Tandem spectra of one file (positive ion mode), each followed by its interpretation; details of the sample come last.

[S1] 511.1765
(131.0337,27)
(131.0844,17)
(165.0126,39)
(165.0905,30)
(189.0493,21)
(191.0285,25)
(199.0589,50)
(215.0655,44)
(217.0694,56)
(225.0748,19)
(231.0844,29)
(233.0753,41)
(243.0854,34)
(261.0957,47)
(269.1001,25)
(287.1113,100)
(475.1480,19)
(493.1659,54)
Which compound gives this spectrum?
Unknown. RT = 100 s

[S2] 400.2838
(81.0694,1) <C6H9+>
(93.0694,1) <C7H9+>
(94.0645,2) <C6H8N+>
(96.0800,4) <C6H10N+>
(133.1008,2) <C10H13+>
(145.1004,1) <C11H13+>
(159.1161,2) <C12H15+>
(178.1212,2) <C11H16NO+>
(188.1430,1) <C13H18N+>
(192.1370,1) <C12H18NO+>
(204.1378,1) <C13H18NO+ (loss of C12H20O2)>
(220.1320,1) <C13H18NO2+ (loss of C12H20O)>
(222.1475,2) <C13H20NO2+ (loss of C12H18O)>
(302.2109,2) <C19H28NO2+ (loss of C6H10O)>
(316.2240,2)
(364.2616,5) <C25H34NO+ (loss of 2 H2O)>
(382.2721,19) <C25H36NO2+ (loss of H2O)>
(400.2841,100) <precursor>
Identity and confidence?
Composition C25H38NO3+; not identified further. RT = 224 s

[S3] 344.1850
(148.1116,3) <C10H14N+ (loss of C10H12O4)>
(284.1388,1) <C18H20O3+•>
(344.1852,100) <precursor>
What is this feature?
Composition C20H26NO4+; not identified further. RT = 231 s

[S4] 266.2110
(154.1220,10) <C9H16NO+ (loss of C7H12O)>
(180.1375,7) <C11H18NO+ (loss of C5H10O)>
(191.0772,1)
(198.1481,13) <C11H20NO2+ (loss of C5H8)>
(220.0955,1)
(220.1334,1)
(230.1888,1) <C16H24N+ (loss of 2 H2O)>
(234.1119,1)
(234.1479,1)
(238.1073,1)
(248.0934,1)
(248.1277,2)
(248.1464,1)
(248.1669,1)
(248.1996,5) <C16H26NO+ (loss of H2O)>
(266.2102,100) <precursor>
Which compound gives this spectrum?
Composition C16H28NO2+; not identified further. RT = 202 s

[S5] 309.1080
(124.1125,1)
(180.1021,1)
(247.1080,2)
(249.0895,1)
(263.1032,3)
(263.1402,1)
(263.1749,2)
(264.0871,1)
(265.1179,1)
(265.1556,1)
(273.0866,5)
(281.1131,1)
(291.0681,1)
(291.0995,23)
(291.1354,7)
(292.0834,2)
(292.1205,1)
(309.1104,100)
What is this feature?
No confident match or formula. RT = 87 s

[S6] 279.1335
(85.0280,1) <C4H5O2+ (loss of C10H14N2O2)>
(163.0864,1) <C9H11N2O+ (loss of C5H8O3)>
(204.0439,1)
(217.0965,1) <C12H13N2O2+ (loss of C2H6O2)>
(233.0946,1)
(233.1292,2)
(234.1114,1) <C13H16NO3+ (loss of CH3NO)>
(235.0711,1) <C11H11N2O4+ (loss of C3H8)>
(235.1072,1) <C12H15N2O3+ (loss of C2H4O)>
(235.1417,1)
(243.1121,1) <C14H15N2O2+ (loss of 2 H2O)>
(247.1067,2) <C13H15N2O3+ (loss of CH4O)>
(251.1048,1)
(261.0876,3)
(261.1227,10) <C14H17N2O3+ (loss of H2O)>
(261.1602,1)
(262.1069,1) <C14H16NO4+ (loss of NH3)>
(279.1343,100) <precursor>
What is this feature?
Composition C14H19N2O4+; not identified further. RT = 140 s

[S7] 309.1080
(180.1011,2) <C10H14NO2+ (loss of C4H3NO4)>
(219.1124,1)
(247.1083,2)
(249.0864,1)
(263.1021,4) <C13H15N2O4+ (loss of CH2O2)>
(263.1384,1)
(263.1746,3)
(265.1175,1) <C13H17N2O4+ (loss of CO2)>
(265.1557,2)
(273.0868,5) <C14H13N2O4+ (loss of 2 H2O)>
(273.1231,1)
(281.1140,1)
(291.0968,27) <C14H15N2O5+ (loss of H2O)>
(291.1327,9)
(291.1689,1)
(292.0819,2)
(292.1136,2)
(309.1075,100) <precursor>
Which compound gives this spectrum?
Composition C14H17N2O6+; not identified further. RT = 89 s.
Ranked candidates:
  Indicaxanthin, O=C([O-])C1=CC(=CC=[N+]2CCCC2C(=O)O)CC(C(=O)O)N1 as [M+H]+, p=21%
  O=C(O)C1=NC(C(=O)O)CC(C=CNC(CCCO)C(=O)O)=C1 as [M+H-H2O]+, p=4%
  not listed, p=75%

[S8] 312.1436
(74.0250,4)
(95.0867,4)
(126.0563,4)
(161.0959,8) <C11H13O+ (loss of C4H9NO5)>
(175.1112,5) <C12H15O+ (loss of C3H7NO5)>
(191.1072,3)
(193.1219,14) <C12H17O2+ (loss of C3H5NO4)>
(198.0757,7) <C9H12NO4+ (loss of C6H10O2)>
(202.1228,5) <C13H16NO+ (loss of C2H6O5)>
(203.1062,8) <C13H15O2+ (loss of C2H7NO4)>
(220.1327,11) <C13H18NO2+ (loss of C2H4O4)>
(230.1159,5) <C14H16NO2+ (loss of CH6O4)>
(248.1273,23) <C14H18NO3+ (loss of CH2O2 + H2O)>
(266.1378,100) <C14H20NO4+ (loss of CH2O2)>
(276.1240,5)
(294.1319,12) <C15H20NO5+ (loss of H2O)>
(294.2052,6)
(312.1431,92) <precursor>
What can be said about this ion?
Neutral formula C15H21NO6 ([M+H]+); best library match 3-Pyrrolidineacetic acid, 2-carboxy-4-[(1Z,3E,5R)-5-carboxy-1-methyl-1,3-hexadien-1-yl]-, (2S,3S,4S)-, SMILES CC(=CC=CC(C)C(=O)O)C1CNC(C(=O)O)C1CC(=O)O. RT = 186 s

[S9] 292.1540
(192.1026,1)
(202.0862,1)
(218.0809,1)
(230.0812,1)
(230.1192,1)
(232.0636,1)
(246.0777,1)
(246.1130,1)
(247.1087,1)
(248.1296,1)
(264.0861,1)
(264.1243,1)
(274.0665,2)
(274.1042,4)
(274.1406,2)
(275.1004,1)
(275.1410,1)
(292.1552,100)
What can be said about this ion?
Not annotated. RT = 102 s

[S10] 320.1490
(230.1532,6) <C15H20NO+ (loss of C2H2O4)>
(246.1483,1) <C15H20NO2+ (loss of C2H2O3)>
(258.1481,4) <C16H20NO2+ (loss of CH2O3)>
(276.1582,4) <C16H22NO3+ (loss of CO2)>
(302.1087,1)
(302.1405,2)
(320.1499,100) <precursor>
Annotation?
Composition C17H22NO5+; not identified further. RT = 164 s

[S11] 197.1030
(63.9577,4)
(96.0549,9) <C4H6N3+ (loss of C4H7NO2)>
(113.0816,25) <C4H9N4+ (loss of C4H4O2)>
(124.1205,4)
(129.0530,5)
(134.8324,4)
(135.1163,8)
(136.1749,4)
(137.0589,4)
(137.0812,14) <C6H9N4+ (loss of C2H4O2)>
(138.0651,7) <C6H8N3O+ (loss of C2H5NO)>
(151.0377,9)
(151.0741,10) <C7H9N3O+•>
(155.0923,100) <C6H11N4O+ (loss of C2H2O)>
(179.0322,4)
(179.0915,77) <C8H11N4O+ (loss of H2O)>
(179.1057,23)
(197.1013,59) <precursor>
Annotation?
Ion C8H13N4O2+, likely [M+H]+ of C8H12N4O2; structure open. RT = 31 s

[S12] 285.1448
(119.0855,1)
(177.1269,1)
(195.1380,1)
(197.0911,2) <C9H13N2O3+ (loss of C4H8O2)>
(225.1298,2)
(226.1299,3) <C11H18N2O3+•>
(237.1232,1)
(239.1020,1) <C11H15N2O4+ (loss of C2H6O)>
(239.1370,2)
(241.0807,2) <C10H13N2O5+ (loss of C3H8)>
(252.1098,1)
(267.1341,1)
(270.1199,12) <C12H18N2O5+•>
(285.1440,100) <precursor>
What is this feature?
[M+H]+ of C13H20N2O5; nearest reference CCC=NC1=C(OC)C(=NCC(=O)O)CC(O)(CO)C1, or a close isomer. Ambiguous: Palythene (CC=CNC1=C(OC)C(=NCC(=O)O)CC(O)(CO)C1) fits too. RT = 40 s

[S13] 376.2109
(204.1737,1) <C14H22N+ (loss of C7H8O5)>
(206.1170,1) <C12H16NO2+ (loss of C9H14O3)>
(213.0310,1)
(234.1477,3) <C14H20NO2+ (loss of C7H10O3)>
(301.0375,1)
(301.0741,1)
(316.1541,1) <C18H22NO4+ (loss of C3H8O)>
(332.2213,1) <C20H30NO3+ (loss of CO2)>
(358.1657,1)
(358.2008,2) <C21H28NO4+ (loss of H2O)>
(358.2394,1)
(376.2107,100) <precursor>
Which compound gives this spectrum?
Tentative composition C21H30NO5+. RT = 270 s.
Ranked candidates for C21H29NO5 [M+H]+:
  CCC1C2C(CCCN3C(C4CCC(=O)O4)CCC23)OC12C=C(C)C(=O)O2, p=43%
  not listed, p=57%

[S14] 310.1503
(74.0596,11) <C3H8NO+>
(98.0597,3)
(103.0384,25) <C4H7O3+>
(116.0698,3)
(117.0541,4) <C5H9O3+ (loss of C7H15NO5)>
(130.0857,21) <C6H12NO2+ (loss of C6H12O6)>
(131.0699,3)
(144.0649,20) <C6H10NO3+ (loss of C6H14O5)>
(148.0963,60) <C6H14NO3+ (loss of C6H10O5)>
(158.0807,92) <C7H12NO3+ (loss of C5H12O5)>
(190.1073,2)
(218.1016,100) <C9H16NO5+ (loss of C3H8O3)>
(264.0827,4)
(266.1504,4)
(279.1078,3)
(292.0805,5)
(292.1175,5)
(293.1128,3)
Identity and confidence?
Ion C12H24NO8+, likely [M+H]+ of C12H23NO8; structure open. RT = 62 s.
Ranked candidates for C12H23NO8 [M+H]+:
  COC1OC(CC2(CO)NCC(O)C2O)C(O)C(O)C1O, p=7%
  COC1OC(CN2CC(O)C(O)C2CO)C(O)C(O)C1O, p=5%
  not listed, p=88%

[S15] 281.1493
(147.0910,2) <C9H11N2+ (loss of C5H10O4)>
(165.1019,1) <C9H13N2O+ (loss of C5H8O3)>
(219.1116,1) <C12H15N2O2+ (loss of C2H6O2)>
(221.0935,1)
(235.1103,1)
(235.1423,1) <C13H19N2O2+ (loss of CH2O2)>
(237.1229,1) <C12H17N2O3+ (loss of C2H4O)>
(245.1278,1) <C14H17N2O2+ (loss of 2 H2O)>
(249.0898,1)
(249.1232,1) <C13H17N2O3+ (loss of CH4O)>
(253.1182,1) <C12H17N2O4+ (loss of C2H4)>
(263.1029,4)
(263.1380,6) <C14H19N2O3+ (loss of H2O)>
(264.1221,1) <C14H18NO4+ (loss of NH3)>
(281.1487,100) <precursor>
What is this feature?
Composition C14H21N2O4+; not identified further. RT = 162 s

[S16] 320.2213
(110.0956,1) <C7H12N+>
(152.1071,1) <C9H14NO+ (loss of C10H16O2)>
(177.1105,1)
(242.1895,1) <C17H24N+ (loss of C2H6O3)>
(260.2000,4) <C17H26NO+ (loss of C2H4O2)>
(278.2104,5) <C17H28NO2+ (loss of C2H2O)>
(302.2104,2) <C19H28NO2+ (loss of H2O)>
(320.2224,100) <precursor>
What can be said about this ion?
Composition C19H30NO3+; not identified further. RT = 244 s

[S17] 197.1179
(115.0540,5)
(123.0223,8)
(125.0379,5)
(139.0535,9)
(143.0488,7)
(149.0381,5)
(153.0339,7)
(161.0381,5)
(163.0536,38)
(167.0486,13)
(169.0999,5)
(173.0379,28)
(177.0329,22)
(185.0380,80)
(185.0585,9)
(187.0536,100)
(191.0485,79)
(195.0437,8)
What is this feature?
Not annotated. RT = 272 s

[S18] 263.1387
(116.0702,1) <C5H10NO2+ (loss of C9H9NO)>
(120.0803,1) <C8H10N+ (loss of C6H9NO3)>
(217.0856,1) <C13H13O3+ (loss of CH6N2)>
(217.0984,1)
(217.1367,1)
(218.1169,1) <C13H16NO2+ (loss of CH3NO)>
(219.1138,1)
(219.1491,1) <C13H19N2O+ (loss of CO2)>
(231.0777,1)
(231.1121,1) <C13H15N2O2+ (loss of CH4O)>
(235.1117,1)
(235.1436,1) <C13H19N2O2+ (loss of CO)>
(245.0570,2)
(245.0948,3)
(245.1280,20) <C14H17N2O2+ (loss of H2O)>
(246.1115,1) <C14H16NO3+ (loss of NH3)>
(246.1479,1)
(263.1385,100) <precursor>
Annotation?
Composition C14H19N2O3+; not identified further. RT = 170 s

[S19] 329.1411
(61.0103,2) <C2H5S+>
(75.0258,2) <C3H7S+>
(119.0850,2) <C9H11+>
(133.1006,6) <C10H13+ (loss of C6H12O5S)>
(143.0702,2) <C7H11O3+ (loss of C9H14O2S)>
(151.1117,2) <C10H15O+ (loss of C6H10O4S)>
(161.0953,5) <C11H13O+ (loss of C5H12O4S)>
(179.1061,8) <C11H15O2+ (loss of C5H10O3S)>
(203.1061,2) <C13H15O2+ (loss of C3H10O3S)>
(209.0987,6) <C12H17OS+ (loss of C4H8O4)>
(221.1165,7) <C13H17O3+ (loss of C3H8O2S)>
(225.1296,2) <C13H21OS+ (loss of C3H4O4)>
(227.1091,7) <C12H19O2S+ (loss of C4H6O3)>
(243.1399,2) <C13H23O2S+ (loss of C3H2O3)>
(269.1198,32) <C14H21O3S+ (loss of C2H4O2)>
(285.1506,8) <C15H25O3S+ (loss of CO2)>
(287.1289,2)
(329.1412,100) <precursor>
Which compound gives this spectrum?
C16H25O5S+ fits the precursor and fragments; [M+H]+ of C16H24O5S. Structure not assigned. RT = 43 s

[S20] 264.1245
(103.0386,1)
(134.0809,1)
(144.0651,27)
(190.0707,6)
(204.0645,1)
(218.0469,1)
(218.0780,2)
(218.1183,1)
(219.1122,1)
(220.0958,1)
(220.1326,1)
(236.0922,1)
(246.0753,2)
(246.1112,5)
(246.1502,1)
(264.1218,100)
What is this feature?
Not annotated. RT = 71 s

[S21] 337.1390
(247.1071,1)
(273.1252,1)
(274.1072,1)
(275.1040,1)
(275.1392,2)
(277.1169,1) <C14H17N2O4+ (loss of C2H4O2)>
(291.0965,2) <C14H15N2O5+ (loss of C2H6O)>
(291.1336,3) <C15H19N2O4+ (loss of CH2O2)>
(293.1477,1) <C15H21N2O4+ (loss of CO2)>
(301.1169,2) <C16H17N2O4+ (loss of 2 H2O)>
(302.1001,1)
(305.1124,1) <C15H17N2O5+ (loss of CH4O)>
(309.1100,1)
(319.0924,3)
(319.1280,20) <C16H19N2O5+ (loss of H2O)>
(319.1633,2)
(320.1100,2)
(337.1389,100) <precursor>
Annotation?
Tentative composition C16H21N2O6+. RT = 127 s

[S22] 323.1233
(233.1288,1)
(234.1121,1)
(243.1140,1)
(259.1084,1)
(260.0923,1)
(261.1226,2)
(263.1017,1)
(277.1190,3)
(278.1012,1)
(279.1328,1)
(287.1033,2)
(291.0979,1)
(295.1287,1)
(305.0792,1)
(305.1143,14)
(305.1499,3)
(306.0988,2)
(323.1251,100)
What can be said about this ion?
No annotation. RT = 118 s

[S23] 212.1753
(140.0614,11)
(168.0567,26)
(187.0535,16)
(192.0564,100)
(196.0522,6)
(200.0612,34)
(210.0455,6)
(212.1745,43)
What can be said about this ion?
No annotation. RT = 290 s

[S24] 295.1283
(127.0386,5) <C6H7O3+ (loss of C8H12N2O2)>
(179.0559,4)
(217.0701,2)
(233.0926,2)
(233.1277,2) <C13H17N2O2+ (loss of CH2O3)>
(235.1096,1)
(249.0915,2)
(249.1237,3)
(250.1040,1)
(251.1031,1)
(251.1384,2) <C13H19N2O3+ (loss of CO2)>
(259.1083,2)
(267.1330,1) <C13H19N2O4+ (loss of CO)>
(277.0815,6)
(277.1171,20) <C14H17N2O4+ (loss of H2O)>
(277.1530,2)
(278.1018,3) <C14H16NO5+ (loss of NH3)>
(295.1283,100) <precursor>
Identity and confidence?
Composition C14H19N2O5+; not identified further. RT = 121 s

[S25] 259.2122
(60.0552,21)
(114.0656,67) <C4H8N3O+ (loss of C8H19NO)>
(168.1375,78) <C10H18NO+ (loss of C2H9N3O)>
(200.1640,42) <C11H22NO2+ (loss of CH5N3)>
(210.1590,38) <C11H20N3O+ (loss of CH7NO)>
(242.1840,17)
(244.1249,14)
(259.2133,100) <precursor>
What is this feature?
Ion C12H27N4O2+, likely [M+H]+ of C12H26N4O2; structure open. Class: Carboxylic acids and derivatives. RT = 277 s

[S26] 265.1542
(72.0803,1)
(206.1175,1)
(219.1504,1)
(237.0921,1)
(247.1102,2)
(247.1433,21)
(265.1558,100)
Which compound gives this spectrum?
Not annotated. RT = 173 s

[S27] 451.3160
(77.1078,2)
(150.8103,3)
(156.1015,4) <C8H14NO2+>
(170.1168,8) <C9H16NO2+>
(260.2003,2)
(415.2943,37) <C25H39N2O3+ (loss of 2 H2O)>
(416.2765,3)
(416.7917,2)
(433.1550,4)
(433.3046,100) <C25H41N2O4+ (loss of H2O)>
Identity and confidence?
Composition C25H43N2O5+; not identified further. RT = 260 s

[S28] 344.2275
(89.0592,84) <C4H9O2+>
(133.0856,100) <C6H13O3+>
(148.1120,30)
(177.1117,28) <C8H17O4+ (loss of C6H17NO4)>
(236.1351,12)
(284.1411,26)
(298.1125,12)
(298.1479,19)
(299.1391,13)
(316.1597,22)
(326.1083,14)
(326.1621,13)
(326.1957,18)
(327.2028,29)
What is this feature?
Composition C14H34NO8+; not identified further. RT = 179 s

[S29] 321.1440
(182.0803,2) <C9H12NO3+ (loss of C7H9NO2)>
(233.1281,12) <C13H17N2O2+ (loss of C3H4O3)>
(258.1101,1)
(259.1422,1) <C15H19N2O2+ (loss of CH2O3)>
(260.1279,1) <C15H18NO3+ (loss of CH3NO2)>
(261.1223,4) <C14H17N2O3+ (loss of C2H4O2)>
(275.1020,1) <C14H15N2O4+ (loss of C2H6O)>
(275.1376,6) <C15H19N2O3+ (loss of CH2O2)>
(276.1215,2) <C15H18NO4+ (loss of CH3NO)>
(277.1544,2) <C15H21N2O3+ (loss of CO2)>
(279.1329,6) <C14H19N2O4+ (loss of C2H2O)>
(289.1175,4) <C15H17N2O4+ (loss of CH4O)>
(293.1494,1)
(303.0964,3)
(303.1328,14) <C16H19N2O4+ (loss of H2O)>
(303.1698,3)
(304.1162,2) <C16H18NO5+ (loss of NH3)>
(321.1437,100) <precursor>
Which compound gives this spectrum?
Composition C16H21N2O5+; not identified further. RT = 210 s

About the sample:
Source given for the study: environmental samples
MS platform: LTQ Orbitrap Elite
Sample metadata: material: seawater dissolved organic matter; extract: PPL solid-phase extraction; method: positive mode DDA LC-MS/MS, LTQ Orbitrap Elite; setting: coastal pier, diel sampling
Dataset: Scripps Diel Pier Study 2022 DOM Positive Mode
